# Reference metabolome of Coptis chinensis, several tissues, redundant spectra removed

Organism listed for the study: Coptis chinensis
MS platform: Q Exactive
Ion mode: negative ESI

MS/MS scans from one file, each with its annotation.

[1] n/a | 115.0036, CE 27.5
strong (>30%): 71.014 [C3H3O2-] 97.029
medium (5-30%): 71.050 85.029 115.004 [C4H3O4- precursor]
weak (<5%): 69.034
Likely formula C4H4O4 ([M-H]-, ion C4H3O4-). Estimated probability 0.99.
Chance of each structure for C4H4O4 [M-H]-: Fumaric acid, O=C(O)C=CC(=O)O (49%); 3-hydroxy-4-oxobut-2-enoic acid, O=CC(O)=CC(=O)O (6%); 3,4-dioxobutanoic acid, O=CC(=O)CC(=O)O (4%); something else (41%)

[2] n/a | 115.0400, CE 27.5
strong (>30%): 71.014 [C3H3O2-] 71.050 [C4H7O-] 85.029 [C4H5O2-] 97.029 [C5H5O2-] 115.040 [C5H7O3- precursor]
medium (5-30%): 69.035 [C4H5O-]
The ion is C5H7O3-. Estimated probability 1.00.

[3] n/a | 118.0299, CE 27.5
strong (>30%): 118.030 [C7H4NO- precursor]
weak (<5%): 74.033 79.958 90.035 [C6H4N-]
Likely formula C7H5NO ([M-H]-, ion C7H4NO-). Estimated probability 0.99.
Chance of each structure for C7H5NO [M-H]-: 4-Hydroxybenzonitrile, N#Cc1ccc(O)cc1 (37%); 3-Cyanophenol, N#Cc1cccc(O)c1 (4%); something else (59%)

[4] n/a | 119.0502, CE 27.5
strong (>30%): 119.050 [C8H7O- precursor]
weak (<5%): 59.014 93.035 [C6H5O-] 115.031
Likely formula C8H8O ([M-H]-, ion C8H7O-). Estimated probability 0.98.
Chance of each structure for C8H8O [M-H]-: 4-Vinylphenol, [H]C=Cc1ccc(O)cc1 (15%); something else (85%)

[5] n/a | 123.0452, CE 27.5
strong (>30%): 123.045 [C7H7O2- precursor]
weak (<5%): 95.014 [C5H3O2-] 108.022 [C6H4O2-•]
Likely formula C7H8O2 ([M-H]-, ion C7H7O2-). Likely class: Phenols. Estimated probability 1.00.
Chance of each structure for C7H8O2 [M-H]-: 4-Methylcatechol, Cc1ccc(O)c(O)c1 (35%); 3-methylcatechol, Cc1cccc(O)c1O (22%); Methylhydroquinone, Cc1cc(O)ccc1O (22%); 3-hydroxybenzyl alcohol, OCc1cccc(O)c1 (6%); something else (15%)

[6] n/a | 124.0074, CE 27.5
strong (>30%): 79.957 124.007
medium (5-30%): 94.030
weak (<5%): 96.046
[M-H]- of C2H7NO3S: Taurine, NCCS(=O)(=O)O. Likely class: Organic sulfonic acids and derivatives. Estimated probability 0.95.
Chance of each structure for C2H7NO3S [M-H]-: Taurine, NCCS(=O)(=O)O (95%); something else (5%)

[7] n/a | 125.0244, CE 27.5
strong (>30%): 125.024 [C6H5O3- precursor]
medium (5-30%): 97.029 [C5H5O2-]
weak (<5%): 69.035 [C4H5O-] 79.019 [C5H3O-] 81.035 [C5H5O-] 83.014 [C4H3O2-]
The ion is C6H5O3-. Likely class: Phenols. Estimated probability 1.00.

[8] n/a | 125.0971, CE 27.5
strong (>30%): 71.050 [C4H7O-] 125.097 [C8H13O- precursor]
medium (5-30%): 55.019 [C3H3O-] 69.035 [C4H5O-] 81.035 [C5H5O-] 83.050 [C5H7O-] 97.029 123.082
weak (<5%): 97.066 [C6H9O-]
Likely formula C8H14O ([M-H]-, ion C8H13O-). Estimated probability 1.00.
Chance of each structure for C8H14O [M-H]-: Oct-1-en-3-one, C=CC(=O)CCCCC (17%); Cyclooctanone, O=C1CCCCCCC1 (7%); octenal, CCCCCC=CC=O (5%); 2-Methylcycloheptanone, CC1CCCCCC1=O (5%); something else (66%)
